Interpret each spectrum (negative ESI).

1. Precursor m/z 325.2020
- 83.0500 89 [C5H7O-]
- 95.0500 103 [C6H7O-]
- 109.0658 80 [C7H9O-]
- 127.0762 94 [C7H11O2-]
- 185.1182 117 [C10H17O3-]
- 197.1187 204 [C11H17O3-]
- 209.1184 999 [C12H17O3-]
- 211.1343 187 [C12H19O3-]
- 307.1918 587 [C18H27O4- (loss of H2O)]
- 325.2022 466 [C18H29O5- precursor]
Interpretation: The ion is C18H29O5-. Collision energy 27.5.

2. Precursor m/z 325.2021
- 57.0344 24
- 87.0451 128 [C4H7O2-]
- 193.1597 103 [C13H21O-]
- 237.1495 999 [C14H21O3- (loss of C4H8O2)]
- 289.1810 66 [C18H25O3- (loss of 2 H2O)]
- 307.1930 22
- 325.2022 828 [C18H29O5- precursor]
Interpretation: The ion is C18H29O5-. Collision energy 27.5.

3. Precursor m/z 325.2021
- 57.0345 52 [C3H5O-]
- 87.0448 161 [C4H7O2-]
- 193.1595 74 [C13H21O-]
- 237.1497 999 [C14H21O3- (loss of C4H8O2)]
- 325.2021 865 [C18H29O5- precursor]
Interpretation: The ion is C18H29O5-. Collision energy 27.5.

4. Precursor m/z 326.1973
- 130.0872 999 [C6H12NO2-]
- 326.1974 375 [C17H28NO5- precursor]
Interpretation: The ion is C17H28NO5-. Class: Carboxylic acids and derivatives. Collision energy 27.5.

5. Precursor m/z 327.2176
- 129.0920 415 [C7H13O2-]
- 141.0922 119 [C8H13O2-]
- 155.1076 268 [C9H15O2-]
- 171.1029 117 [C9H15O3-]
- 185.1183 492 [C10H17O3-]
- 197.1184 444 [C11H17O3-]
- 209.1171 34
- 291.1955 142
- 309.2079 236 [C18H29O4- (loss of H2O)]
- 327.2175 999 [C18H31O5- precursor]
Interpretation: The ion is C18H31O5-. Collision energy 27.5.

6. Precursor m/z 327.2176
- 125.0969 121 [C8H13O-]
- 153.1284 435 [C10H17O-]
- 155.1079 178 [C9H15O2-]
- 171.1019 190
- 197.1186 436 [C11H17O3-]
- 199.1336 221 [C11H19O3-]
- 270.9193 92
- 309.2064 127
- 312.1355 138
- 327.2191 999 [C18H31O5- precursor]
Interpretation: The ion is C18H31O5-. Collision energy 27.5.

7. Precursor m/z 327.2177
- 99.0813 60 [C6H11O-]
- 129.0921 295 [C7H13O2-]
- 141.0921 92 [C8H13O2-]
- 185.1185 319 [C10H17O3-]
- 197.1184 404 [C11H17O3-]
- 209.1181 559 [C12H17O3-]
- 291.1967 72 [C18H27O3- (loss of 2 H2O)]
- 309.2071 92 [C18H29O4- (loss of H2O)]
- 312.1361 96
- 327.2177 999 [C18H31O5- precursor]
Interpretation: The ion is C18H31O5-. Class: Fatty Acyls. Collision energy 27.5.

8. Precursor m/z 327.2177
- 83.0500 63 [C5H7O-]
- 129.0920 157 [C7H13O2-]
- 141.0922 69 [C8H13O2-]
- 163.1125 70 [C11H15O-]
- 171.1025 47 [C9H15O3-]
- 185.1184 200 [C10H17O3-]
- 197.1179 169 [C11H17O3-]
- 209.1182 999 [C12H17O3-]
- 312.1367 84
- 327.2173 704 [C18H31O5- precursor]
Interpretation: The ion is C18H31O5-. Class: Fatty Acyls. Collision energy 27.5.

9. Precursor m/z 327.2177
- 129.0919 383 [C7H13O2-]
- 141.0923 106 [C8H13O2-]
- 171.1026 26 [C9H15O3-]
- 185.1184 628 [C10H17O3-]
- 197.1184 490 [C11H17O3-]
- 199.1335 22
- 209.1183 66 [C12H17O3-]
- 291.1971 88 [C18H27O3- (loss of 2 H2O)]
- 309.2066 71 [C18H29O4- (loss of H2O)]
- 327.2179 999 [C18H31O5- precursor]
Interpretation: The ion is C18H31O5-. Collision energy 27.5.

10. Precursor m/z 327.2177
- 59.0137 65 [C2H3O2-]
- 111.0815 101 [C7H11O-]
- 169.1234 29 [C10H17O2-]
- 171.1025 50 [C9H15O3-]
- 197.1182 439 [C11H17O3-]
- 199.1340 80 [C11H19O3-]
- 211.1342 62 [C12H19O3-]
- 239.1652 187 [C14H23O3- (loss of C4H8O2)]
- 291.1966 49 [C18H27O3- (loss of 2 H2O)]
- 327.2177 999 [C18H31O5- precursor]
Interpretation: The ion is C18H31O5-. Class: Fatty Acyls. Collision energy 27.5.

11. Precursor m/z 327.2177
- 112.0532 59
- 129.0923 91 [C7H13O2-]
- 155.1077 999 [C9H15O2-]
- 171.1026 435 [C9H15O3-]
- 185.1190 86 [C10H17O3-]
- 197.1181 96 [C11H17O3-]
- 291.1981 92 [C18H27O3- (loss of 2 H2O)]
- 295.1700 439
- 309.2074 212 [C18H29O4- (loss of H2O)]
- 327.2190 719 [C18H31O5- precursor]
Interpretation: The ion is C18H31O5-. Collision energy 27.5.

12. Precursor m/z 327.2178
- 57.0344 39 [C3H5O-]
- 85.0294 171 [C4H5O2-]
- 85.0658 52 [C5H9O-]
- 97.0658 95 [C6H9O-]
- 171.1026 72 [C9H15O3-]
- 183.1390 354 [C11H19O2-]
- 195.1387 26 [C12H19O2-]
- 211.1342 204 [C12H19O3-]
- 251.1652 48 [C15H23O3- (loss of C3H8O2)]
- 327.2175 999 [C18H31O5- precursor]
Interpretation: The ion is C18H31O5-. Class: Fatty Acyls. Collision energy 27.5.

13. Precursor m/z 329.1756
- 56.0804 24
- 59.0137 168 [C2H3O2-]
- 61.9974 26
- 96.9141 33
- 185.8247 31
- 285.1847 49
- 329.1759 999 [C20H25O4- precursor]
Interpretation: The ion is C20H25O4-. Collision energy 27.5.

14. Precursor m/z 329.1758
- 129.0919 34 [C7H13O2-]
- 181.1232 13 [C11H17O2-]
- 199.1335 78 [C11H19O3-]
- 211.1343 50 [C12H19O3-]
- 283.1696 15
- 285.1853 50
- 299.1656 12 [C19H23O3- (loss of CH2O)]
- 311.1655 34 [C20H23O3- (loss of H2O)]
- 314.1532 15 [C19H22O4-•]
- 329.1756 999 [C20H25O4- precursor]
Interpretation: The ion is C20H25O4-. Collision energy 27.5.

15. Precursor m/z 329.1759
- 74.9907 9
- 183.1385 18 [C11H19O2-]
- 211.1333 65
- 215.1072 55 [C14H15O2-]
- 229.1443 51 [C12H21O4-]
- 296.1418 31 [C19H20O3-•]
- 299.1650 130 [C19H23O3- (loss of CH2O)]
- 311.1655 10 [C20H23O3- (loss of H2O)]
- 314.1515 31
- 329.1760 999 [C20H25O4- precursor]
Interpretation: The ion is C20H25O4-. Collision energy 27.5.

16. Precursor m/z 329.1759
- 103.0554 32 [C8H7-]
- 142.8779 34
- 195.9830 32
- 255.1385 38
- 259.1546 42
- 283.1695 125
- 299.1654 195 [C19H23O3- (loss of CH2O)]
- 312.9613 31
- 314.1523 675 [C19H22O4-•]
- 329.1758 999 [C20H25O4- precursor]
Interpretation: The ion is C20H25O4-. Collision energy 27.5.

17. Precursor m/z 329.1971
- 97.0658 67 [C6H9O-]
- 111.0814 40 [C7H11O-]
- 125.0970 999 [C8H13O-]
- 139.1125 73 [C9H15O-]
- 159.1025 268 [C8H15O3-]
- 171.1024 76 [C9H15O3-]
- 187.0972 219 [C9H15O4-]
- 229.1444 92 [C12H21O4-]
- 311.2222 83
- 329.1961 554 [C17H29O6- precursor]
Interpretation: Ion C17H29O6-, likely [M-H]- of C17H30O6; structure open. Class: Fatty Acyls. Collision energy 27.5.
Chance of each structure for C17H30O6 [M-H]-: O=C(O)CCCCCCCOC(=O)CCCCCCCC(=O)O (in silico): 0.16 | something else: 0.84

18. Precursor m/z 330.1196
- 88.0402 699 [C3H6NO2-]
- 101.0239 173 [C4H5O3-]
- 115.0033 198 [C4H3O4-]
- 131.0712 269 [C6H11O3-]
- 132.0301 207 [C4H6NO4-]
- 153.0921 387 [C9H13O2-]
- 171.1028 213 [C9H15O3-]
- 214.1085 698 [C10H16NO4-]
- 215.0923 273 [C10H15O5-]
- 330.1195 999 [C14H20NO8- precursor]
Interpretation: The ion is C14H20NO8-. Class: Carboxylic acids and derivatives. Collision energy 27.5.

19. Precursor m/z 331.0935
- 72.9930 62 [C2HO3-]
- 150.0564 36
- 214.0873 336 [C13H12NO2-]
- 229.0976 49
- 242.0694 256 [C13H10N2O3-•]
- 257.0932 999 [C14H13N2O3- (loss of C2H2O3)]
- 269.0935 113 [C15H13N2O3- (loss of CH2O3)]
- 287.1036 175 [C15H15N2O4- (loss of CO2)]
- 313.0836 44 [C16H13N2O5- (loss of H2O)]
- 331.0932 199 [C16H15N2O6- precursor]
Interpretation: Ion C16H15N2O6-, likely [M-H]- of C16H16N2O6; structure open. Collision energy 27.5.

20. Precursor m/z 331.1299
- 59.0137 165 [C2H3O2-]
- 84.0453 519 [C4H6NO-]
- 85.0294 199 [C4H5O2-]
- 128.0352 367 [C5H6NO3-]
- 209.1082 522 [C14H13N2-]
- 227.1190 225 [C14H15N2O-]
- 243.1141 457 [C14H15N2O2- (loss of C3H4O3)]
- 271.1087 999 [C15H15N2O3- (loss of C2H4O2)]
- 289.1194 595 [C15H17N2O4- (loss of C2H2O)]
- 331.1296 248 [C17H19N2O5- precursor]
Interpretation: The ion is C17H19N2O5-. Collision energy 27.5.

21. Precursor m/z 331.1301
- 82.0298 130 [C4H4NO-]
- 84.0454 516 [C4H6NO-]
- 85.0293 167 [C4H5O2-]
- 128.0352 304 [C5H6NO3-]
- 209.1083 503 [C14H13N2-]
- 227.1199 160 [C14H15N2O-]
- 243.1138 461 [C14H15N2O2- (loss of C3H4O3)]
- 271.1089 999 [C15H15N2O3- (loss of C2H4O2)]
- 289.1193 591 [C15H17N2O4- (loss of C2H2O)]
- 331.1295 240 [C17H19N2O5- precursor]
Interpretation: The ion is C17H19N2O5-. Collision energy 27.5.

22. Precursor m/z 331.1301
- 82.0295 146 [C4H4NO-]
- 84.0453 397 [C4H6NO-]
- 85.0292 165 [C4H5O2-]
- 128.0351 316 [C5H6NO3-]
- 209.1083 403 [C14H13N2-]
- 227.1188 172 [C14H15N2O-]
- 243.1137 355 [C14H15N2O2- (loss of C3H4O3)]
- 271.1089 999 [C15H15N2O3- (loss of C2H4O2)]
- 289.1194 602 [C15H17N2O4- (loss of C2H2O)]
- 331.1295 254 [C17H19N2O5- precursor]
Interpretation: The ion is C17H19N2O5-. Collision energy 27.5.

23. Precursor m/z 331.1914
- 61.9880 106
- 84.0453 152
- 135.0816 116 [C9H11O-]
- 209.1092 180
- 259.2067 895 [C18H27O- (loss of C2O3)]
- 271.1084 556
- 285.1854 104
- 289.1201 167
- 303.1964 621 [C19H27O3- (loss of CO)]
- 331.1908 999 [C20H27O4- precursor]
Interpretation: The ion is C20H27O4-. Collision energy 27.5.

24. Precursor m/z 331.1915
- 59.0139 53 [C2H3O2-]
- 111.0812 104 [C7H11O-]
- 173.0819 114 [C8H13O4-]
- 243.1121 47
- 271.1084 61
- 285.1857 43 [C19H25O2- (loss of CH2O2)]
- 287.2016 244 [C19H27O2- (loss of CO2)]
- 301.1810 285 [C19H25O3- (loss of CH2O)]
- 313.1808 159 [C20H25O3- (loss of H2O)]
- 331.1914 999 [C20H27O4- precursor]
Interpretation: The ion is C20H27O4-. Collision energy 27.5.

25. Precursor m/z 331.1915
- 209.1089 40
- 215.1446 103 [C15H19O-]
- 251.1441 87 [C18H19O- (loss of C2H8O3)]
- 253.1601 402 [C18H21O- (loss of C2H6O3)]
- 257.1539 71
- 271.1097 69
- 271.1698 127
- 283.1712 73 [C19H23O2- (loss of CH4O2)]
- 301.1811 623 [C19H25O3- (loss of CH2O)]
- 331.1916 999 [C20H27O4- precursor]
Interpretation: The ion is C20H27O4-. Collision energy 27.5.

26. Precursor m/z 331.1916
- 267.1394 32 [C18H19O2- (loss of C2H8O2)]
- 271.1072 21
- 283.1699 32 [C19H23O2- (loss of CH4O2)]
- 285.1857 29 [C19H25O2- (loss of CH2O2)]
- 301.1809 437 [C19H25O3- (loss of CH2O)]
- 313.1816 58 [C20H25O3- (loss of H2O)]
- 331.1916 999 [C20H27O4- precursor]
Interpretation: The ion is C20H27O4-. Class: Prenol lipids. Collision energy 27.5.

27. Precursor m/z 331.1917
- 251.1436 60 [C18H19O- (loss of C2H8O3)]
- 252.1522 42 [C18H20O-•]
- 271.1092 51
- 279.1392 99 [C19H19O2- (loss of CH8O2)]
- 283.1694 35
- 289.1186 32
- 295.1709 57 [C20H23O2- (loss of 2 H2O)]
- 298.1562 34
- 313.1811 186 [C20H25O3- (loss of H2O)]
- 331.1914 999 [C20H27O4- precursor]
Interpretation: The ion is C20H27O4-. Class: Prenol lipids. Collision energy 27.5.

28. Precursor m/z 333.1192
- 59.0138 392 [C2H3O2-]
- 73.0294 119 [C3H5O2-]
- 123.0814 269 [C8H11O-]
- 125.0969 278 [C8H13O-]
- 151.0763 288 [C9H11O2-]
- 161.0449 80 [C6H9O5-]
- 169.0869 241 [C9H13O3-]
- 189.0766 216 [C8H13O5-]
- 213.0768 999 [C10H13O5-]
- 333.1195 435 [C14H21O9- precursor]
Interpretation: Formula only (level 4): ion C14H21O9-; adduct uncertain. Collision energy 27.5.

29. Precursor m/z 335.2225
- 59.0137 39 [C2H3O2-]
- 99.0814 37 [C6H11O-]
- 139.1127 17
- 157.1239 29 [C9H17O2-]
- 235.1338 40 [C14H19O3-]
- 237.1599 17
- 273.2239 33 [C19H29O- (loss of CH2O3)]
- 305.2121 599 [C19H29O3- (loss of CH2O)]
- 317.2126 99 [C20H29O3- (loss of H2O)]
- 335.2229 999 [C20H31O4- precursor]
Interpretation: The ion is C20H31O4-. Collision energy 27.5.

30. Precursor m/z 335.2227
- 59.0137 78 [C2H3O2-]
- 111.0814 107 [C7H11O-]
- 163.9937 83
- 172.8573 117
- 223.1334 551 [C13H19O3-]
- 245.8591 97
- 317.2143 106
- 335.2223 999 [C20H31O4- precursor]
Interpretation: The ion is C20H31O4-. Collision energy 27.5.

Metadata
Study organism: Selaginella moellendorffii
Mass spectrometer: Q Exactive
Study: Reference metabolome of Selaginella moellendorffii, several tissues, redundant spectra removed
